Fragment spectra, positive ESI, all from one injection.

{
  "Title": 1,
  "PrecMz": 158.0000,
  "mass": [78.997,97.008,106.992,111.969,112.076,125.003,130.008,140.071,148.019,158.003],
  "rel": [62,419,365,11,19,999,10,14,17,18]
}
No confident match or formula. Eluted at 87 s.

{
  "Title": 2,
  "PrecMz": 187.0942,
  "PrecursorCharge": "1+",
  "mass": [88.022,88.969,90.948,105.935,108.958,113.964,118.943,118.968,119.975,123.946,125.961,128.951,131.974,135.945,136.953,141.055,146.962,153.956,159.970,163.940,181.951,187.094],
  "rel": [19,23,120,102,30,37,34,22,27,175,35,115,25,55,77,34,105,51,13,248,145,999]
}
Unassigned. Eluted at 95 s.

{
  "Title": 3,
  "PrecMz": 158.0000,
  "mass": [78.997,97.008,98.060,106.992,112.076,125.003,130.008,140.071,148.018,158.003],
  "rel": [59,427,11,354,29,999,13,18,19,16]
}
No annotation. Eluted at 104 s.

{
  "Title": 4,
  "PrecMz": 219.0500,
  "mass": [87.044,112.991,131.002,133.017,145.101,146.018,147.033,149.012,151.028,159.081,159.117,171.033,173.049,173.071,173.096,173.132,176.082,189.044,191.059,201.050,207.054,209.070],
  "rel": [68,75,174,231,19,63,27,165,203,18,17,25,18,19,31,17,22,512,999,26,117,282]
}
Unknown. Eluted at 118 s.

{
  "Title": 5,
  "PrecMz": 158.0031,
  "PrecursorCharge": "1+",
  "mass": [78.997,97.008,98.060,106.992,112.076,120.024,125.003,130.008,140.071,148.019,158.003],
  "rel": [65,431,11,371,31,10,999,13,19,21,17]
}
Unassigned. Eluted at 120 s.

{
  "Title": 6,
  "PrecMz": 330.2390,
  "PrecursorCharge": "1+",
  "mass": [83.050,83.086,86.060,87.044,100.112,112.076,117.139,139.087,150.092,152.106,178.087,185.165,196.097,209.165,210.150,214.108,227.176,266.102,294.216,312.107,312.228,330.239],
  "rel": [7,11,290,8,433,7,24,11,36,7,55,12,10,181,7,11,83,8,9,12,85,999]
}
Ion formula C16H32N3O4+; adduct and structure open. Confidence 0.99. Eluted at 135 s.
Peak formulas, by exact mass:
m/z 86.060 C4H8NO+
m/z 100.112 C6H14N+
m/z 117.139 C6H17N2+
m/z 150.092 C9H12NO+ loss of C7H20N2O3
m/z 178.087 C10H12NO2+ loss of C6H20N2O2
m/z 209.165 C12H21N2O+ loss of C4H11NO3
m/z 227.176 C12H23N2O2+ loss of C4H9NO2
m/z 312.228 C16H30N3O3+ loss of H2O
m/z 330.239 C16H32N3O4+ (precursor)

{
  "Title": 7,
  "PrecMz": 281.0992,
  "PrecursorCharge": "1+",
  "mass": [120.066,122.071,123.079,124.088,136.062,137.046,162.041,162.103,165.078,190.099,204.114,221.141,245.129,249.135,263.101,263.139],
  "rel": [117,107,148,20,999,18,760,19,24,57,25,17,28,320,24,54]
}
Ion C10H13N6O4+, likely [M+H]+ of C10H12N6O4; structure open. Confidence 0.99. Eluted at 137 s.
Ranked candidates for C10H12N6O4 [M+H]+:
3-hydroxy-2-(7H-purin-6-ylcarbamoylamino)butanoic acid, CC(O)C(NC(=O)Nc1ncnc2nc[nH]c12)C(=O)O (0.47)
not listed (0.53)
Peak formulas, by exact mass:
m/z 120.066 C4H10NO3+ loss of C6H3N5O
m/z 122.071 C6H8N3+ loss of C4H5N3O4
m/z 123.079 C6H9N3+•
m/z 136.062 C5H6N5+ loss of C5H7NO4
m/z 162.041 C6H4N5O+ loss of C4H9NO3

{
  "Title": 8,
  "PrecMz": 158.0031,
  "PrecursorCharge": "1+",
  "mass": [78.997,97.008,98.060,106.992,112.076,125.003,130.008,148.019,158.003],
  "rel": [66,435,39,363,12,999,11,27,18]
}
Unassigned. Eluted at 140 s.

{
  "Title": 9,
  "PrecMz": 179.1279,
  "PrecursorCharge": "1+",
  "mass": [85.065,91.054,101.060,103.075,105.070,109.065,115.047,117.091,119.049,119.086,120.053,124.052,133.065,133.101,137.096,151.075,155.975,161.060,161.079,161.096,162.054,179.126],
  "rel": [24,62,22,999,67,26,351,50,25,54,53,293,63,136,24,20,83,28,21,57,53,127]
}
Ion C8H19O4+, likely [M+H]+ of C8H18O4; structure open. Confidence 0.92. Eluted at 153 s.
Ranked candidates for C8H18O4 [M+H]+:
2-(2-(2-ethoxyethoxy)ethoxy)ethanol, COCCOCCOCCOC (0.13)
3-[3-(2-hydroxyethoxy)propoxy]propan-1-ol, OCCCOCCCOCCO (0.04)
not listed (0.83)
Peak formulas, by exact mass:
m/z 91.054 C7H7+ loss of CH12O4
m/z 103.075 C5H11O2+ loss of C3H8O2
m/z 117.091 C6H13O2+ loss of C2H6O2

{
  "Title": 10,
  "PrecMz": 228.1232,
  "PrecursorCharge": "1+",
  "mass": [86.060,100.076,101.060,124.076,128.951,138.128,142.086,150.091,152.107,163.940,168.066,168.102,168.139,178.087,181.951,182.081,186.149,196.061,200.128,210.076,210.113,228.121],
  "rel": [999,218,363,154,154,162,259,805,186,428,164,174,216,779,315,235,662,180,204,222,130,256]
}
Ion formula C11H18NO4+; adduct and structure open. Confidence 1.00. Eluted at 157 s.
Peak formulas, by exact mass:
m/z 86.060 C4H8NO+ loss of C7H10O3
m/z 100.076 C5H10NO+ loss of C6H8O3
m/z 101.060 C5H9O2+ loss of C6H9NO2
m/z 124.076 C7H10NO+ loss of C4H8O3
m/z 138.128 C9H16N+ loss of C2H2O4
m/z 142.086 C7H12NO2+ loss of C4H6O2
m/z 150.091 C9H12NO+ loss of C2H6O3
m/z 152.107 C9H14NO+ loss of C2H4O3
m/z 168.066 C8H10NO3+ loss of C3H8O
m/z 168.102 C9H14NO2+ loss of C2H4O2
m/z 178.087 C10H12NO2+ loss of CH6O2
m/z 182.081 C9H12NO3+ loss of C2H6O
m/z 200.128 C10H18NO3+ loss of CO
m/z 210.113 C11H16NO3+ loss of H2O
m/z 228.121 C11H18NO4+ (precursor)

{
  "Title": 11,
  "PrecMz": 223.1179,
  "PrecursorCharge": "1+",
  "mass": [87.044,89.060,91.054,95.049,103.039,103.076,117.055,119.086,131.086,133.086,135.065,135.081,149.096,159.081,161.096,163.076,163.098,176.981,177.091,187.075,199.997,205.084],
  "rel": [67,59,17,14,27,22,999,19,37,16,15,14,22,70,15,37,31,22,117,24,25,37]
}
Ion C9H19O6+, likely [M+H]+ of C9H18O6; structure open. Confidence 0.97. Eluted at 162 s.
Peak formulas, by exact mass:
m/z 87.044 C4H7O2+ loss of C5H12O4
m/z 89.060 C4H9O2+ loss of C5H10O4
m/z 117.055 C5H9O3+ loss of C4H10O3

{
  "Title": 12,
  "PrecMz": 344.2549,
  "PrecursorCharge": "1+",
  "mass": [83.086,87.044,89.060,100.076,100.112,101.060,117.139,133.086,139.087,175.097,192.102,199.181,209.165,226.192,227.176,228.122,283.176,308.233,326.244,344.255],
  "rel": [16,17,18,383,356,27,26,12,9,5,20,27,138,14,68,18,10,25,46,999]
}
Ion C17H34N3O4+, likely [M+H]+ of C17H33N3O4; structure open. Confidence 0.98. Eluted at 163 s.
Ranked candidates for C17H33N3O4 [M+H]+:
NCCCCCCNC(=O)CCCCC(=O)NCCCCC(=O)O (in silico) (0.17)
not listed (0.83)
Peak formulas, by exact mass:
m/z 83.086 C6H11+
m/z 87.044 C4H7O2+
m/z 100.076 C5H10NO+
m/z 100.112 C6H14N+
m/z 101.060 C5H9O2+
m/z 117.139 C6H17N2+
m/z 199.181 C11H23N2O+ loss of C6H11NO3
m/z 209.165 C12H21N2O+ loss of C5H13NO3
m/z 227.176 C12H23N2O2+ loss of C5H11NO2
m/z 228.122 C11H18NO4+ loss of C6H16N2
m/z 308.233 C17H30N3O2+ loss of 2 H2O
m/z 326.244 C17H32N3O3+ loss of H2O
m/z 344.255 C17H34N3O4+ (precursor)

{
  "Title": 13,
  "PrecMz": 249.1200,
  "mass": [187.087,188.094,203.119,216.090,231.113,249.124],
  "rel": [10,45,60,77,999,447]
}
Unassigned. Eluted at 171 s.

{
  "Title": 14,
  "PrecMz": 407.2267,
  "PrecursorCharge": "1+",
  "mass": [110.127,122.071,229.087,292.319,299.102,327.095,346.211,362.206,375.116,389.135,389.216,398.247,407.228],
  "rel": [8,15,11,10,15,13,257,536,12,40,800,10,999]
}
Ion C18H32N4NaO5+, likely [M+Na]+ of C18H32N4O5; structure open. Confidence 0.91. Eluted at 171 s.
Peak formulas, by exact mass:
m/z 346.211 C17H29N3NaO3+ loss of CH3NO2
m/z 362.206 C17H29N3NaO4+ loss of CH3NO
m/z 389.216 C18H30N4NaO4+ loss of H2O
m/z 407.228 C18H32N4NaO5+ (precursor)

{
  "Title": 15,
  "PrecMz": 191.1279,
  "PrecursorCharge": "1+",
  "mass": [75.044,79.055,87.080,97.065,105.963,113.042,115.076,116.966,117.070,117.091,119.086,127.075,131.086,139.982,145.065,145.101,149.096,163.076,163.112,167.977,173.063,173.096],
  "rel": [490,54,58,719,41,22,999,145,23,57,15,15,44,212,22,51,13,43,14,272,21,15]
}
Ion formula C9H19O4+; adduct and structure open. Confidence 0.99. Eluted at 185 s.
Peak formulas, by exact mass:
m/z 75.044 C3H7O2+ loss of C6H12O2
m/z 79.055 C6H7+ loss of C3H12O4
m/z 87.080 C5H11O+ loss of C4H8O3
m/z 97.065 C6H9O+ loss of C3H10O3
m/z 115.076 C6H11O2+ loss of C3H8O2
m/z 117.091 C6H13O2+ loss of C3H6O2

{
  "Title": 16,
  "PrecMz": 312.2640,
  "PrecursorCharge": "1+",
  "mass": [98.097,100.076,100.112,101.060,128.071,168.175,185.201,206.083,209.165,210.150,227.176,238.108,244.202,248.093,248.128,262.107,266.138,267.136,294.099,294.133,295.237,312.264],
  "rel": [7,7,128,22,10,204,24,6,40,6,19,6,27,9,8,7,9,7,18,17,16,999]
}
Ion formula C17H34N3O2+; adduct and structure open. Confidence 0.97. Eluted at 192 s.
Peak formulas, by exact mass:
m/z 100.112 C6H14N+
m/z 101.060 C5H9O2+
m/z 128.071 C6H10NO2+ loss of C11H24N2
m/z 168.175 C11H22N+ loss of C6H12N2O2
m/z 185.201 C11H25N2+ loss of C6H9NO2
m/z 209.165 C12H21N2O+ loss of C5H13NO
m/z 227.176 C12H23N2O2+ loss of C5H11N
m/z 244.202 C12H26N3O2+ loss of C5H8
m/z 295.237 C17H31N2O2+ loss of NH3
m/z 312.264 C17H34N3O2+ (precursor)

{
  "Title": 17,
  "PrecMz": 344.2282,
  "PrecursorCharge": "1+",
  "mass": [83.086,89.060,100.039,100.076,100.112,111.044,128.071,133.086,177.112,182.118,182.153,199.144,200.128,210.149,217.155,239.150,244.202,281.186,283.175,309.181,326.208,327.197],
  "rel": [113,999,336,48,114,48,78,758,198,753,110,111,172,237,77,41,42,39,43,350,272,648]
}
Ion formula C14H34NO8+; adduct and structure open. Confidence 0.91. Eluted at 194 s.
Peak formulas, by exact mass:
m/z 83.086 C6H11+
m/z 89.060 C4H9O2+
m/z 111.044 C6H7O2+
m/z 133.086 C6H13O3+
m/z 177.112 C8H17O4+ loss of C6H17NO4
m/z 182.118 C10H16NO2+ loss of C4H18O6
m/z 182.153 C11H20NO+ loss of C3H14O7
m/z 210.149 C12H20NO2+ loss of C2H14O6
m/z 239.150 C10H23O6+ loss of C4H11NO2
m/z 283.175 C12H27O7+ loss of C2H7NO

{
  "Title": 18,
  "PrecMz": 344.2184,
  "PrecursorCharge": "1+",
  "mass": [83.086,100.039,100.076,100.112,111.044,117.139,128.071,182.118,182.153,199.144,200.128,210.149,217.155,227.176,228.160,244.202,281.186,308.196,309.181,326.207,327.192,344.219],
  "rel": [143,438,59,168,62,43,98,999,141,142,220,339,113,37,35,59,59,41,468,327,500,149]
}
Ion C16H30N3O5+, likely [M+H]+ of C16H29N3O5; structure open. Confidence 0.95. Eluted at 196 s.
Peak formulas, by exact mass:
m/z 83.086 C6H11+
m/z 100.039 C4H6NO2+
m/z 100.076 C5H10NO+
m/z 100.112 C6H14N+
m/z 111.044 C6H7O2+
m/z 117.139 C6H17N2+
m/z 128.071 C6H10NO2+
m/z 182.118 C10H16NO2+ loss of C6H14N2O3
m/z 182.153 C11H20NO+ loss of C5H10N2O4
m/z 199.144 C10H19N2O2+ loss of C6H11NO3
m/z 200.128 C10H18NO3+ loss of C6H12N2O2
m/z 210.149 C12H20NO2+ loss of C4H10N2O3
m/z 217.155 C10H21N2O3+ loss of C6H9NO2
m/z 244.202 C12H26N3O2+ loss of C4H4O3
m/z 281.186 C15H25N2O3+ loss of CH5NO2
m/z 308.196 C16H26N3O3+ loss of 2 H2O
m/z 309.181 C16H25N2O4+ loss of H2O + NH3
m/z 326.207 C16H28N3O4+ loss of H2O
m/z 327.192 C16H27N2O5+ loss of NH3
m/z 344.219 C16H30N3O5+ (precursor)

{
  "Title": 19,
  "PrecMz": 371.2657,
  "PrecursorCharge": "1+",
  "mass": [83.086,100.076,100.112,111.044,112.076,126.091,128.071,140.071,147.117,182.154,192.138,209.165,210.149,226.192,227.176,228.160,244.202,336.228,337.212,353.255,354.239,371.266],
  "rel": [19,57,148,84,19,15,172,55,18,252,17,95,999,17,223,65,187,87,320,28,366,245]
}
Ion formula C18H35N4O4+; adduct and structure open. Confidence 1.00. Eluted at 200 s.
Peak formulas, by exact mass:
m/z 100.076 C5H10NO+
m/z 100.112 C6H14N+
m/z 111.044 C6H7O2+
m/z 128.071 C6H10NO2+
m/z 140.071 C7H10NO2+
m/z 182.154 C11H20NO+ loss of C7H15N3O3
m/z 209.165 C12H21N2O+ loss of C6H14N2O3
m/z 210.149 C12H20NO2+ loss of C6H15N3O2
m/z 227.176 C12H23N2O2+ loss of C6H12N2O2
m/z 228.160 C12H22NO3+ loss of C6H13N3O
m/z 244.202 C12H26N3O2+ loss of C6H9NO2
m/z 336.228 C18H30N3O3+ loss of H2O + NH3
m/z 354.239 C18H32N3O4+ loss of NH3
m/z 371.266 C18H35N4O4+ (precursor)

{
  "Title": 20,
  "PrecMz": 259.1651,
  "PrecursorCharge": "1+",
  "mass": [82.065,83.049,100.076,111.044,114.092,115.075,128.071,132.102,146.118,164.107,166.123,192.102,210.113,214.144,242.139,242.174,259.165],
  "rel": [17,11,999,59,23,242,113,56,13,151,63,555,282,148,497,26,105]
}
Ion C12H23N2O4+, likely [M+H]+ of C12H22N2O4; structure open. Confidence 0.81. Eluted at 201 s.
Peak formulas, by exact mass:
m/z 100.076 C5H10NO+ loss of C7H13NO3
m/z 111.044 C6H7O2+ loss of C6H16N2O2
m/z 115.075 C6H11O2+ loss of C6H12N2O2
m/z 128.071 C6H10NO2+ loss of C6H13NO2
m/z 132.102 C6H14NO2+ loss of C6H9NO2
m/z 164.107 C10H14NO+ loss of C2H9NO3
m/z 166.123 C10H16NO+ loss of C2H7NO3
m/z 192.102 C11H14NO2+ loss of CH9NO2
m/z 210.113 C11H16NO3+ loss of CH7NO
m/z 214.144 C11H20NO3+ loss of CH3NO
m/z 242.139 C12H20NO4+ loss of NH3
m/z 259.165 C12H23N2O4+ (precursor)

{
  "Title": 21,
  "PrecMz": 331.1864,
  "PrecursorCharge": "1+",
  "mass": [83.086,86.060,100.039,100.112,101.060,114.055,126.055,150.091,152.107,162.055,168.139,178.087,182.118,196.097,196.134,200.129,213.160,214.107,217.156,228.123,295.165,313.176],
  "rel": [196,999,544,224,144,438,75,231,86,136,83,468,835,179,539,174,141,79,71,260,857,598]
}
Ion C15H27N2O6+, likely [M+H]+ of C15H26N2O6; structure open. Confidence 0.96. Eluted at 212 s.
Ranked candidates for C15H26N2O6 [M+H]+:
O=C(O)CCCC(=O)NCCCCCCNC(=O)CCC(=O)O (in silico) (0.09)
O=C(O)CCCC(=O)NCCCCCNC(=O)CCCC(=O)O (0.05)
not listed (0.86)
Peak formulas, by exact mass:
m/z 83.086 C6H11+
m/z 86.060 C4H8NO+
m/z 100.039 C4H6NO2+
m/z 100.112 C6H14N+
m/z 101.060 C5H9O2+
m/z 114.055 C5H8NO2+
m/z 126.055 C6H8NO2+
m/z 150.091 C9H12NO+ loss of C6H15NO5
m/z 152.107 C9H14NO+ loss of C6H13NO5
m/z 162.055 C9H8NO2+ loss of C6H19NO4
m/z 168.139 C10H18NO+ loss of C5H9NO5
m/z 178.087 C10H12NO2+ loss of C5H15NO4
m/z 182.118 C10H16NO2+ loss of C5H11NO4
m/z 196.097 C10H14NO3+ loss of C5H13NO3
m/z 196.134 C11H18NO2+ loss of C4H9NO4
m/z 200.129 C10H18NO3+ loss of C5H9NO3
m/z 213.160 C11H21N2O2+ loss of C4H6O4
m/z 214.107 C10H16NO4+ loss of C5H11NO2
m/z 217.156 C10H21N2O3+ loss of C5H6O3
m/z 228.123 C11H18NO4+ loss of C4H9NO2
m/z 295.165 C15H23N2O4+ loss of 2 H2O
m/z 313.176 C15H25N2O5+ loss of H2O

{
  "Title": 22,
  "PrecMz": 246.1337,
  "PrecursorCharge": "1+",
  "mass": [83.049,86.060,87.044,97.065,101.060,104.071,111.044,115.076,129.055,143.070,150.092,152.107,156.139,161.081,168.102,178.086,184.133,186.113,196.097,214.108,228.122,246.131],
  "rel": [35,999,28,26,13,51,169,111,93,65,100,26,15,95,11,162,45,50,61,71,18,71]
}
Ion C11H20NO5+, likely [M+H]+ of C11H19NO5; structure open. Confidence 0.99. Eluted at 213 s.
Ranked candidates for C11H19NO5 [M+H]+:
O=C(O)CCCCCC(=O)NCCCC(=O)O (in silico) (0.20)
not listed (0.80)
Peak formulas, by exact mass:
m/z 86.060 C4H8NO+ loss of C7H12O4
m/z 104.071 C4H10NO2+ loss of C7H10O3
m/z 111.044 C6H7O2+ loss of C5H13NO3
m/z 115.076 C6H11O2+ loss of C5H9NO3
m/z 129.055 C6H9O3+ loss of C5H11NO2
m/z 143.070 C7H11O3+ loss of C4H9NO2
m/z 150.092 C9H12NO+ loss of C2H8O4
m/z 161.081 C7H13O4+ loss of C4H7NO
m/z 178.086 C10H12NO2+ loss of CH8O3
m/z 184.133 C10H18NO2+ loss of CH2O3
m/z 186.113 C9H16NO3+ loss of C2H4O2
m/z 196.097 C10H14NO3+ loss of CH6O2
m/z 214.108 C10H16NO4+ loss of CH4O

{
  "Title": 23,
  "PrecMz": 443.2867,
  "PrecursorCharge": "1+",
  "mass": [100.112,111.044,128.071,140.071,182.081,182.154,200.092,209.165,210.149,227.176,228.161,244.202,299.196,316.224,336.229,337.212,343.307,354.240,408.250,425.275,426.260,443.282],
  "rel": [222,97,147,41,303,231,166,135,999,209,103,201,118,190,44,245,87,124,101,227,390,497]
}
Ion C21H39N4O6+, likely [M+H]+ of C21H38N4O6; structure open. Confidence 0.88. Eluted at 217 s.
Peak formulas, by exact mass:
m/z 100.112 C6H14N+
m/z 111.044 C6H7O2+
m/z 128.071 C6H10NO2+
m/z 140.071 C7H10NO2+
m/z 182.081 C9H12NO3+
m/z 182.154 C11H20NO+
m/z 200.092 C9H14NO4+
m/z 209.165 C12H21N2O+
m/z 210.149 C12H20NO2+
m/z 227.176 C12H23N2O2+
m/z 228.161 C12H22NO3+
m/z 244.202 C12H26N3O2+ loss of C9H13NO4
m/z 299.196 C15H27N2O4+ loss of C6H12N2O2
m/z 316.224 C15H30N3O4+ loss of C6H9NO2
m/z 336.229 C18H30N3O3+ loss of C3H9NO3
m/z 337.212 C18H29N2O4+ loss of C3H10N2O2
m/z 343.307 C18H39N4O2+ loss of C3O4
m/z 408.250 C21H34N3O5+ loss of H2O + NH3
m/z 425.275 C21H37N4O5+ loss of H2O
m/z 426.260 C21H36N3O6+ loss of NH3
m/z 443.282 C21H39N4O6+ (precursor)

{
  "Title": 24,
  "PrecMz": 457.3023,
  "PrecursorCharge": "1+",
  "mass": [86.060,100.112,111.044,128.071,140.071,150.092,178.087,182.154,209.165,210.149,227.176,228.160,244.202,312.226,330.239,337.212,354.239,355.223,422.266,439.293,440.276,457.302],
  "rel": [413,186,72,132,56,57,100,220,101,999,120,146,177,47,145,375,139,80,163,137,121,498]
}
Ion C22H41N4O6+, likely [M+H]+ of C22H40N4O6; structure open. Confidence 0.98. Eluted at 229 s.
Ranked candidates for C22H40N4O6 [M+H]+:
NC(=O)CCCCC(=O)NCCCCCCNC(=O)CCCCC(=O)NCCCC(=O)O (in silico) (0.16)
not listed (0.84)
Peak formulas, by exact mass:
m/z 86.060 C4H8NO+
m/z 100.112 C6H14N+
m/z 111.044 C6H7O2+
m/z 128.071 C6H10NO2+
m/z 140.071 C7H10NO2+
m/z 150.092 C9H12NO+
m/z 178.087 C10H12NO2+
m/z 182.154 C11H20NO+
m/z 209.165 C12H21N2O+
m/z 210.149 C12H20NO2+
m/z 227.176 C12H23N2O2+
m/z 228.160 C12H22NO3+
m/z 244.202 C12H26N3O2+
m/z 330.239 C16H32N3O4+ loss of C6H9NO2
m/z 337.212 C18H29N2O4+ loss of C4H12N2O2
m/z 354.239 C18H32N3O4+ loss of C4H9NO2
m/z 355.223 C18H31N2O5+ loss of C4H10N2O
m/z 422.266 C22H36N3O5+ loss of H2O + NH3
m/z 439.293 C22H39N4O5+ loss of H2O
m/z 440.276 C22H38N3O6+ loss of NH3
m/z 457.302 C22H41N4O6+ (precursor)

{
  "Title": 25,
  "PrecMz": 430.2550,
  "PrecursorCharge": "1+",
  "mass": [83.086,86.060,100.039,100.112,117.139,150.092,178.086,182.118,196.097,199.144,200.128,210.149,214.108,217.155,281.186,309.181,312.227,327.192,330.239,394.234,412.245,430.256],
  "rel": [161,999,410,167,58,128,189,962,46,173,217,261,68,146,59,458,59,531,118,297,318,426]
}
Ion C20H36N3O7+, likely [M+H]+ of C20H35N3O7; structure open. Confidence 0.99. Eluted at 229 s.
Ranked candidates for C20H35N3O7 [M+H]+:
O=C(O)CCCNC(=O)CCCCC(=O)NCCCCCCNC(=O)CCC(=O)O (in silico) (0.17)
not listed (0.83)
Peak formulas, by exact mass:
m/z 83.086 C6H11+
m/z 86.060 C4H8NO+
m/z 100.039 C4H6NO2+
m/z 100.112 C6H14N+
m/z 117.139 C6H17N2+
m/z 150.092 C9H12NO+
m/z 178.086 C10H12NO2+
m/z 182.118 C10H16NO2+
m/z 196.097 C10H14NO3+
m/z 199.144 C10H19N2O2+
m/z 200.128 C10H18NO3+
m/z 210.149 C12H20NO2+
m/z 214.108 C10H16NO4+
m/z 217.155 C10H21N2O3+
m/z 281.186 C15H25N2O3+ loss of C5H11NO4
m/z 309.181 C16H25N2O4+ loss of C4H11NO3
m/z 312.227 C16H30N3O3+ loss of C4H6O4
m/z 327.192 C16H27N2O5+ loss of C4H9NO2
m/z 330.239 C16H32N3O4+ loss of C4H4O3
m/z 394.234 C20H32N3O5+ loss of 2 H2O
m/z 412.245 C20H34N3O6+ loss of H2O
m/z 430.256 C20H36N3O7+ (precursor)

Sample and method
Organism or sample type: Pseudo-nitzschia subpacifica
Instrument: Q-Exactive
Preparation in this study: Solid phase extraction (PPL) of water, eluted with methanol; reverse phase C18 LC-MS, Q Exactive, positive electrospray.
Material: culture dissolved organic matter
Extract: filtered (DOM)
Study: Pseudonitzschia Metabolomes
Accession: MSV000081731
